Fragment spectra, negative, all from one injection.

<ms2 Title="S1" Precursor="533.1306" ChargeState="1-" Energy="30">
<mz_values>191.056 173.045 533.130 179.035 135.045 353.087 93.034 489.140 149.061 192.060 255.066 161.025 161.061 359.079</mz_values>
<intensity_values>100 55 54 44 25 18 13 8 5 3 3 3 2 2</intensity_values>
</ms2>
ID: Ion C25H25O13-, likely [M-H]- of C25H26O13; structure open. Likely class: Organooxygen compounds. (p = 0.95). Retention time: 287 s.
Peak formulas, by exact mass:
533.130 precursor
489.140 C24H25O11- (loss of CO2)
353.087 C16H17O9-
191.056 C7H11O6-
179.035 C9H7O4-
173.045 C7H9O5-
149.061 C9H9O2-
135.045 C8H7O2-
93.034 C6H5O-

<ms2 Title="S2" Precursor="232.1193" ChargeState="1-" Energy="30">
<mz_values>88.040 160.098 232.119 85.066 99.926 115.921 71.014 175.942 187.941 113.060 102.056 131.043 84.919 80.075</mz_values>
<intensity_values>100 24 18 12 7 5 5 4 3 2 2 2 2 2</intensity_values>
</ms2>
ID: Ion C10H18NO5-, likely [M-H]- of C10H19NO5; structure open. (p = 0.98). Retention time: 292 s.
Peak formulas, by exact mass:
232.119 precursor
160.098 C7H14NO3- (loss of C3H4O2)
88.040 C3H6NO2-
85.066 C5H9O-
71.014 C3H3O2-
Chance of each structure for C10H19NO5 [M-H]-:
CC(O)C(C)(C)C(O)C(=O)NCCC(=O)O 0.45
CC(C)(CCO)C(O)C(=O)NCCC(=O)O 0.04
COCC(C)(C)C(O)C(=O)NCCC(=O)O 0.03
something else 0.48

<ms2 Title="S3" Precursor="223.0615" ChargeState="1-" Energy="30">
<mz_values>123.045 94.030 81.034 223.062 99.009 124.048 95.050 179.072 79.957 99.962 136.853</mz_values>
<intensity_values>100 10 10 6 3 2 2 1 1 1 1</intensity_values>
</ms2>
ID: Ion C11H11O5-, likely [M-H]- of C11H12O5; structure open. (p = 0.99). Retention time: 295 s.
Peak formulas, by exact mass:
223.062 precursor
123.045 C7H7O2-
81.034 C5H5O-
Chance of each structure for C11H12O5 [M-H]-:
4-(2,4-dihydroxy-6-methylphenyl)-4-oxobutanoic acid, Cc1cc(O)cc(O)c1C(=O)CCC(=O)O 0.18
O=C(O)CCC(=O)Cc1cc(O)cc(O)c1 (in silico) 0.06
something else 0.76

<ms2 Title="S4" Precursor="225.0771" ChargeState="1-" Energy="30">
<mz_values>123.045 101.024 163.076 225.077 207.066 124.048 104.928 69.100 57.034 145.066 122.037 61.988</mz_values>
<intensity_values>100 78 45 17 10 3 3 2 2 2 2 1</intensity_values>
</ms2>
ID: Ion formula C11H13O5-; adduct and structure open. (p = 1.00). Retention time: 295 s.
Peak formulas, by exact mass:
225.077 precursor
207.066 C11H11O4- (loss of H2O)
163.076 C10H11O2- (loss of CH2O3)
123.045 C7H7O2-
101.024 C4H5O3-

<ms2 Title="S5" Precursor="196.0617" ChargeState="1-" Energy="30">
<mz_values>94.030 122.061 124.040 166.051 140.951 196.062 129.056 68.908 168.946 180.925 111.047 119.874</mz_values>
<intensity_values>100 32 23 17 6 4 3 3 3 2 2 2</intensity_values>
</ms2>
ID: Ion C9H10NO4-, likely [M-H]- of C9H11NO4; structure open. (p = 0.91). Retention time: 302 s.
Peak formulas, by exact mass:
196.062 precursor
166.051 C8H8NO3- (loss of CH2O)
124.040 C6H6NO2- (loss of C3H4O2)
122.061 C7H8NO- (loss of C2H2O3)
94.030 C5H4NO-
Chance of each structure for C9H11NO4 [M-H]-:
alapyridaine, CC(C(=O)[O-])[n+]1cc(O)ccc1CO 0.06
2-[2-formyl-5-(hydroxymethyl)pyrrol-1-yl]propanoic acid, CC(C(=O)O)n1c(C=O)ccc1CO (in silico) 0.03
CCn1cc(C(=O)O)c(=O)cc1CO (in silico) 0.03
something else 0.88

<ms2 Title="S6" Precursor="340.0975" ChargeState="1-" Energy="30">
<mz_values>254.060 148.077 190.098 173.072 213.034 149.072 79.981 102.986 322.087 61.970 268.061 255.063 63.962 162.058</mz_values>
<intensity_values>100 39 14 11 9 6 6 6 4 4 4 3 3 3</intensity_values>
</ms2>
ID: Ion formula probably C14H18N3O5S-. (p = 0.74). Retention time: 304 s.
Peak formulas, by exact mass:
322.087 C14H16N3O4S- (loss of H2O)
254.060 C10H12N3O3S- (loss of C4H6O2)
213.034 C8H9N2O3S-
190.098 C10H12N3O-
173.072 C10H9N2O-
149.072 C8H9N2O-
148.077 C9H10NO-
102.986 C3H3O2S-

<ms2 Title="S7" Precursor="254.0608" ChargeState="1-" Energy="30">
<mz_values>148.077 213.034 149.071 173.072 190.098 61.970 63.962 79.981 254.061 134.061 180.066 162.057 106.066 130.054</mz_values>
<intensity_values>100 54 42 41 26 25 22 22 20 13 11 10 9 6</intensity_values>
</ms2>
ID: Ion formula C10H12N3O3S-; adduct and structure open. (p = 1.00). Retention time: 304 s.
Peak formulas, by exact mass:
254.061 precursor
213.034 C8H9N2O3S- (loss of C2H3N)
190.098 C10H12N3O- (loss of O2S)
180.066 C9H10NO3- (loss of CH2N2S)
173.072 C10H9N2O- (loss of H3NO2S)
162.057 C9H8NO2- (loss of CH4N2OS)
149.071 C8H9N2O-
148.077 C9H10NO-
134.061 C8H8NO-
106.066 C7H8N-

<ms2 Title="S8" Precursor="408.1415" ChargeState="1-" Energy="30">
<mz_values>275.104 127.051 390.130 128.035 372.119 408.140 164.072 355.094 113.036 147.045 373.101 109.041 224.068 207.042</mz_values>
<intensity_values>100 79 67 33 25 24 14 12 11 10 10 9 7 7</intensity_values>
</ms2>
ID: Ion C18H22N3O8-, likely [M-H]- of C18H23N3O8; structure open. (p = 0.98). Retention time: 312 s.
Peak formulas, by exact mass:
408.140 precursor
390.130 C18H20N3O7- (loss of H2O)
372.119 C18H18N3O6- (loss of 2 H2O)
355.094 C18H15N2O6- (loss of 2 H2O + NH3)
275.104 C14H15N2O4-
224.068 C9H10N3O4-
164.072 C9H10NO2-
147.045 C9H7O2-
128.035 C5H6NO3-
127.051 C5H7N2O2-
113.036 C4H5N2O2-
109.041 C5H5N2O-
Chance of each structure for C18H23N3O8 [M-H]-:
Asp-Glu-Phe, NC(CC(=O)O)C(=O)NC(CCC(=O)O)C(=O)NC(Cc1ccccc1)C(=O)O 0.49
something else 0.51

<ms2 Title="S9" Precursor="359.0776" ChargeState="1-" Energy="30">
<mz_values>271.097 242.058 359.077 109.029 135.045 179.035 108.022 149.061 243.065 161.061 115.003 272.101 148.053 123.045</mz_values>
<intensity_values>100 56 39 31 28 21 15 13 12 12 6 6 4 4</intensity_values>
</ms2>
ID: Ion formula C18H15O8-; adduct and structure open. (p = 1.00). Retention time: 312 s.
Peak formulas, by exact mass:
359.077 precursor
271.097 C16H15O4- (loss of C2O4)
243.065 C14H11O4-
242.058 C14H10O4-•
179.035 C9H7O4-
161.061 C10H9O2-
149.061 C9H9O2-
135.045 C8H7O2-
115.003 C4H3O4-
109.029 C6H5O2-
108.022 C6H4O2-•

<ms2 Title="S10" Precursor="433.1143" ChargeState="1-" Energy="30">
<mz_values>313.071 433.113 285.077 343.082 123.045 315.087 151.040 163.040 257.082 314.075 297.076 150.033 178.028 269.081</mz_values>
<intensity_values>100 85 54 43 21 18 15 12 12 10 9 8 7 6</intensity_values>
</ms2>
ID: Ion C21H21O10-, likely [M-H]- of C21H22O10; structure open. (p = 0.99). Retention time: 313 s.
Peak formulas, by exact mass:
433.113 precursor
343.082 C18H15O7- (loss of C3H6O3)
315.087 C17H15O6-
313.071 C17H13O6-
297.076 C17H13O5-
285.077 C16H13O5-
269.081 C16H13O4-
257.082 C15H13O4-
163.040 C9H7O3-
151.040 C8H7O3-
123.045 C7H7O2-

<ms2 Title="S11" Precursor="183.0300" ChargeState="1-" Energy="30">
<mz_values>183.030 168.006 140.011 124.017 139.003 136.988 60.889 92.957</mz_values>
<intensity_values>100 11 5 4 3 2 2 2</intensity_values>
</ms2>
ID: Level 2: Methylgallate | C8H8O5 | [M-H]- | COC(=O)c1cc(O)c(O)c(O)c1 The isomer 4-O-methylgallic acid (COc1c(O)cc(C(=O)O)cc1O) fits about as well. Retention time: 314 s.
Peak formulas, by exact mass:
183.030 precursor
168.006 C7H4O5-•
140.011 C6H4O4-•
124.017 C6H4O3-•

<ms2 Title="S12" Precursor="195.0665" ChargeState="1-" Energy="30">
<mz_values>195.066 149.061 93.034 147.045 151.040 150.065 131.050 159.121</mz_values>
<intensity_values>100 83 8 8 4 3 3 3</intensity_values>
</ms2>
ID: Ion formula C10H11O4-; adduct and structure open. (p = 1.00). Retention time: 319 s.
Peak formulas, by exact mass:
195.066 precursor
151.040 C8H7O3- (loss of C2H4O)
149.061 C9H9O2- (loss of CH2O2)
147.045 C9H7O2- (loss of CH4O2)
93.034 C6H5O-

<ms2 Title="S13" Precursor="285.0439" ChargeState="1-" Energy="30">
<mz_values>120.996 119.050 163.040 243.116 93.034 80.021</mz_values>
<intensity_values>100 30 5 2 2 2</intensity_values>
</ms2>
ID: Ion formula C12H13O6S-; adduct and structure open. (p = 0.99). Retention time: 320 s.
Peak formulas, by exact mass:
163.040 C9H7O3-
120.996 C3H5O3S-
119.050 C8H7O-

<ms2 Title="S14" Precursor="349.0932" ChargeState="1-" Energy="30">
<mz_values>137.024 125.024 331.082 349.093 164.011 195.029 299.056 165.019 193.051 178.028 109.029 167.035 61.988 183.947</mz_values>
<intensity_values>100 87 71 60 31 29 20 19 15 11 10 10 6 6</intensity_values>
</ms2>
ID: Ion C17H17O8-, likely [M-H]- of C17H18O8; structure open. Likely class: Flavonoids. (p = 1.00). Retention time: 320 s.
Peak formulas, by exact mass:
349.093 precursor
331.082 C17H15O7- (loss of H2O)
299.056 C16H11O6- (loss of CH6O2)
195.029 C9H7O5-
193.051 C10H9O4-
178.028 C9H6O4-•
167.035 C8H7O4-
165.019 C8H5O4-
137.024 C7H5O3-
125.024 C6H5O3-
109.029 C6H5O2-
Chance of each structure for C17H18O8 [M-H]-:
COc1cc(OC)c2c(c1)OC(c1cc(O)c(O)c(O)c1)C(O)C2O 0.06
COc1cc(C2(O)Oc3cc(O)cc(O)c3CC2O)cc(OC)c1O (in silico) 0.05
something else 0.89

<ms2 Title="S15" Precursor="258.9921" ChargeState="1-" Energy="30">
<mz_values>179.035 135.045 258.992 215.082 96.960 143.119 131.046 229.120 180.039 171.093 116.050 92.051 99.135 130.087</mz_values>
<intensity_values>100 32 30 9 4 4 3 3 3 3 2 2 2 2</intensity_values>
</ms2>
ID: Ion C9H7O7S-, likely [M-H]- of C9H8O7S; structure open. (p = 0.98). Retention time: 321 s.
Peak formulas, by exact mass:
258.992 precursor
179.035 C9H7O4- (loss of SO3)
135.045 C8H7O2-
96.960 HO4S-

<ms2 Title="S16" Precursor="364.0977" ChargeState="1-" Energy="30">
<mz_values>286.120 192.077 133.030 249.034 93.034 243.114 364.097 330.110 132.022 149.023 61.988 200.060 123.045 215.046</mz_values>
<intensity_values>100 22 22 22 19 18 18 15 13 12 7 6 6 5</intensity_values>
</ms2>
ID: Ion C16H18N3O5S-, likely [M-H]- of C16H19N3O5S; structure open. (p = 0.99). Retention time: 321 s.
Peak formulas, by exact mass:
364.097 precursor
330.110 C16H16N3O5- (loss of H2S)
286.120 C15H16N3O3- (loss of CH2O2S)
249.034 C11H9N2O3S-
243.114 C14H15N2O2-
215.046 C11H7N2O3-
192.077 C9H10N3O2-
133.030 C8H5O2-
123.045 C7H7O2-
93.034 C6H5O-
Chance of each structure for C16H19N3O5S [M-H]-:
Amoxicillin, CC1(C)SC2C(NC(=O)C(N)c3ccc(O)cc3)C(=O)N2C1C(=O)O 0.29
amoxicillin diketopiperazine, CC1(C)SC(C2NC(=O)C(c3ccc(O)cc3)NC2=O)NC1C(=O)O 0.20
something else 0.51

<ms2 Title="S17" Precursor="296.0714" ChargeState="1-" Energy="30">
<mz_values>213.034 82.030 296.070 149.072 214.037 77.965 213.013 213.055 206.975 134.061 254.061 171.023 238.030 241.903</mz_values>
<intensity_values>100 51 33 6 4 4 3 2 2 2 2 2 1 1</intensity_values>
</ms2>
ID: Ion formula C12H14N3O4S-; adduct and structure open. Likely class: Benzene and substituted derivatives. (p = 1.00). Retention time: 323 s.
Peak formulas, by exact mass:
296.070 precursor
213.034 C8H9N2O3S- (loss of C4H5NO)
149.072 C8H9N2O-
82.030 C4H4NO-

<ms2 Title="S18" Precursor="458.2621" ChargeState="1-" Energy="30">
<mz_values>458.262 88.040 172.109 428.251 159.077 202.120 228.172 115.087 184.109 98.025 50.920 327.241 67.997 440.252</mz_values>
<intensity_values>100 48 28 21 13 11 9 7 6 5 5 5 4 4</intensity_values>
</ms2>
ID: Ion C20H36N5O7-, likely [M-H]- of C20H37N5O7; structure open. Likely class: Carboxylic acids and derivatives. (p = 0.96). Retention time: 324 s.
Peak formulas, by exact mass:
458.262 precursor
440.252 C20H34N5O6- (loss of H2O)
428.251 C19H34N5O6- (loss of CH2O)
228.172 C11H22N3O2-
202.120 C8H16N3O3-
184.109 C8H14N3O2-
172.109 C7H14N3O2-
159.077 C6H11N2O3-
115.087 C5H11N2O-
98.025 C4H4NO2-
88.040 C3H6NO2-

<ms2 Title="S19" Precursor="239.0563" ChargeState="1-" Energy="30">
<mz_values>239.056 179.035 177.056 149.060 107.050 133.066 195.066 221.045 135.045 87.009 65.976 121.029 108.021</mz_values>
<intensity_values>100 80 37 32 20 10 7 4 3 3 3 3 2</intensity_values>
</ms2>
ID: Eucomic acid, C11H12O6, [M-H]-, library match (level 2). SMILES O=C(O)CC(O)(Cc1ccc(O)cc1)C(=O)O No standard was run, so an isomer is possible. Retention time: 325 s.
Peak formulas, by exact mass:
239.056 precursor
221.045 C11H9O5- (loss of H2O)
195.066 C10H11O4- (loss of CO2)
179.035 C9H7O4- (loss of C2H4O2)
177.056 C10H9O3- (loss of CH2O3)
149.060 C9H9O2- (loss of C2H2O4)
135.045 C8H7O2-
133.066 C9H9O-
121.029 C7H5O2-
107.050 C7H7O-
87.009 C3H3O3-

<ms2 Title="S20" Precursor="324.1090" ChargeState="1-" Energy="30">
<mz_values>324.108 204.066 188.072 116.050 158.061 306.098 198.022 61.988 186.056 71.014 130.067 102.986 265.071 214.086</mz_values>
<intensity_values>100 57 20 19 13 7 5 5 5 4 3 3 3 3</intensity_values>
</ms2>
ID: Ion C15H18NO7-, likely [M-H]- of C15H19NO7; structure open. (p = 0.93). Retention time: 326 s.
Peak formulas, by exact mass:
324.108 precursor
306.098 C15H16NO6- (loss of H2O)
265.071 C13H13O6- (loss of C2H5NO)
204.066 C11H10NO3-
188.072 C11H10NO2-
186.056 C11H8NO2-
158.061 C10H8NO-
130.067 C9H8N-
116.050 C8H6N-
71.014 C3H3O2-
Chance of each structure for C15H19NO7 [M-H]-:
O=C(O)C(O)(Cc1c[nH]c2ccccc12)C(O)C(O)C(O)CO (in silico) 0.12
something else 0.88

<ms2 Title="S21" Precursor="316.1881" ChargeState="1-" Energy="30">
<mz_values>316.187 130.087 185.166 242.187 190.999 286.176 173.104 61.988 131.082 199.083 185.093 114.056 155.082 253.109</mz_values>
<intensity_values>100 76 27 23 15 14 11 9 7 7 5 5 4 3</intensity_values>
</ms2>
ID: Ion formula C14H26N3O5-; adduct and structure open. Likely class: Carboxylic acids and derivatives. (p = 1.00). Retention time: 326 s.
Peak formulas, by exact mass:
316.187 precursor
286.176 C13H24N3O4- (loss of CH2O)
242.187 C12H24N3O2- (loss of C2H2O3)
185.166 C10H21N2O-
185.093 C8H13N2O3-
155.082 C7H11N2O2-
131.082 C5H11N2O2-
130.087 C6H12NO2-
114.056 C5H8NO2-

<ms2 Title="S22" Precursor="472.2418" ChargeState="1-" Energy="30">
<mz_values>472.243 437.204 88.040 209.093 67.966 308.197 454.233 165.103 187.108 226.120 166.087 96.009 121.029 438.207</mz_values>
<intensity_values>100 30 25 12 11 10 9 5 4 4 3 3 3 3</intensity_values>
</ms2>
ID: Ion C20H34N5O8-, likely [M-H]- of C20H35N5O8; structure open. (p = 0.95). Retention time: 328 s.
Peak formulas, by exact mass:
472.243 precursor
437.204 C20H29N4O7- (loss of H2O + NH3)
308.197 C16H26N3O3-
226.120 C10H16N3O3-
209.093 C10H13N2O3-
187.108 C8H15N2O3-
166.087 C9H12NO2-
165.103 C9H13N2O-
121.029 C7H5O2-
96.009 C4H2NO2-
88.040 C3H6NO2-

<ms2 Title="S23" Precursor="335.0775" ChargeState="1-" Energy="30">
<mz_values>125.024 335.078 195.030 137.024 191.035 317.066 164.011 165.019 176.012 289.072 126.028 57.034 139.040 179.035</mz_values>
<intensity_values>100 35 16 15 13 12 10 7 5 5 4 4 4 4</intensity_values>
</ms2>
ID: Ion formula C16H15O8-; adduct and structure open. (p = 1.00). Retention time: 331 s.
Peak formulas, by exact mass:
335.078 precursor
317.066 C16H13O7- (loss of H2O)
289.072 C15H13O6- (loss of CH2O2)
195.030 C9H7O5-
191.035 C10H7O4-
165.019 C8H5O4-
137.024 C7H5O3-
125.024 C6H5O3-

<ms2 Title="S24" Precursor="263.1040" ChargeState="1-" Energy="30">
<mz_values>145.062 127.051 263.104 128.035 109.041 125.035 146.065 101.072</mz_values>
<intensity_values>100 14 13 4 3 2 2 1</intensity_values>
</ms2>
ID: C13H16N2O4, seen as [M-H]-. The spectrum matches Phenylacetylglutamine, NC(=O)CCC(NC(=O)Cc1ccccc1)C(=O)O (MSI level 2). No standard was run, so an isomer is possible. Retention time: 338 s.
Peak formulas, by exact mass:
263.104 precursor
145.062 C5H9N2O3-
128.035 C5H6NO3-
127.051 C5H7N2O2-
125.035 C5H5N2O2-
109.041 C5H5N2O-
101.072 C4H9N2O-

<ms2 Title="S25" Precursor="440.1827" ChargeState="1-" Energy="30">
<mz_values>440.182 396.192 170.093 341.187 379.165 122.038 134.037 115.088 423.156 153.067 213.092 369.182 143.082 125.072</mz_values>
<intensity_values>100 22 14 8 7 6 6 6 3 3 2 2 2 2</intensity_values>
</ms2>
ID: Ion formula probably C23H26N3O6-. (p = 0.51). Retention time: 344 s.
Peak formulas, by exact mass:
440.182 precursor
423.156 C23H23N2O6- (loss of NH3)
396.192 C22H26N3O4- (loss of CO2)
379.165 C22H23N2O4- (loss of CH3NO2)
369.182 C21H25N2O4- (loss of C2HNO2)
341.187 C20H25N2O3- (loss of C3HNO3)
213.092 C14H13O2-
170.093 C7H12N3O2-
153.067 C7H9N2O2-
143.082 C6H11N2O2-
134.037 C8H6O2-•
125.072 C6H9N2O-
122.038 C7H6O2-•
115.088 C5H11N2O-

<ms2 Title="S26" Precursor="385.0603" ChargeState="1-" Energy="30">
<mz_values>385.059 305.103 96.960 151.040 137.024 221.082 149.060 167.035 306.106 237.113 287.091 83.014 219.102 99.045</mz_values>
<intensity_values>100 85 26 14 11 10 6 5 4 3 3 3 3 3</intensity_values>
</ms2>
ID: Ion C16H17O9S-, likely [M-H]- of C16H18O9S; structure open. (p = 0.99). Retention time: 347 s.
Peak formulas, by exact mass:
385.059 precursor
305.103 C16H17O6- (loss of SO3)
221.082 C12H13O4-
167.035 C8H7O4-
151.040 C8H7O3-
149.060 C9H9O2-
137.024 C7H5O3-
96.960 HO4S-

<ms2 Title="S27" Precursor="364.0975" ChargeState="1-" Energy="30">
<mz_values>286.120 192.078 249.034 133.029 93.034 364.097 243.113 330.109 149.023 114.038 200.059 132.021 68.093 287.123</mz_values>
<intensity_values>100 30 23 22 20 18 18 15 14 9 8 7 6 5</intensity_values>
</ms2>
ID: Ion C16H18N3O5S-, likely [M-H]- of C16H19N3O5S; structure open. (p = 0.99). Retention time: 355 s.
Peak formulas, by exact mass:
364.097 precursor
330.109 C16H16N3O5- (loss of H2S)
286.120 C15H16N3O3- (loss of CH2O2S)
249.034 C11H9N2O3S-
243.113 C14H15N2O2-
192.078 C9H10N3O2-
133.029 C8H5O2-
114.038 C5H8NS-
93.034 C6H5O-
Chance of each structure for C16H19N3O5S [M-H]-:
Amoxicillin, CC1(C)SC2C(NC(=O)C(N)c3ccc(O)cc3)C(=O)N2C1C(=O)O 0.29
amoxicillin diketopiperazine, CC1(C)SC(C2NC(=O)C(c3ccc(O)cc3)NC2=O)NC1C(=O)O 0.20
something else 0.51

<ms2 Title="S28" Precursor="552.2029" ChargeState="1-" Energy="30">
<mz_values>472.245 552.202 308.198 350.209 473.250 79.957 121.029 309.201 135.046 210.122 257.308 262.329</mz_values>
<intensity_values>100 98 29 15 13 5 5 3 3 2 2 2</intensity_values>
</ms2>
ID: Ion C25H34N3O9S-, likely [M-H]- of C25H35N3O9S; structure open. (p = 0.99). Retention time: 355 s.
Peak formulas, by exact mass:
552.202 precursor
472.245 C25H34N3O6- (loss of SO3)
350.209 C18H28N3O4-
308.198 C16H26N3O3-
121.029 C7H5O2-

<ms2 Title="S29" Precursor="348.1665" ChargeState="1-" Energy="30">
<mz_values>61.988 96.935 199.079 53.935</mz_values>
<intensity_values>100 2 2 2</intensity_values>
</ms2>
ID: Ion formula C15H26NO8-; adduct and structure open. (p = 0.94). Retention time: 356 s.

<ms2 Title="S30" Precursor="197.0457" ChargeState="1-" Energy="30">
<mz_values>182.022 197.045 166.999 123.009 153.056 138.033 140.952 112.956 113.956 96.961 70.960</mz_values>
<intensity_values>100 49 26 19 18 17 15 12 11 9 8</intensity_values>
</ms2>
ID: Level 2: Syringic acid | C9H10O5 | [M-H]- | COc1cc(C(=O)O)cc(OC)c1O The isomer 2-Hydroxy-3,4-Dimethoxybenzoic Acid (COc1ccc(C(=O)O)c(O)c1OC) fits about as well. Retention time: 357 s.
Peak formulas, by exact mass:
197.045 precursor
182.022 C8H6O5-•
153.056 C8H9O3- (loss of CO2)
138.033 C7H6O3-•

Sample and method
Mass spectrometer: Thermo Scientific Q Exactive Plus
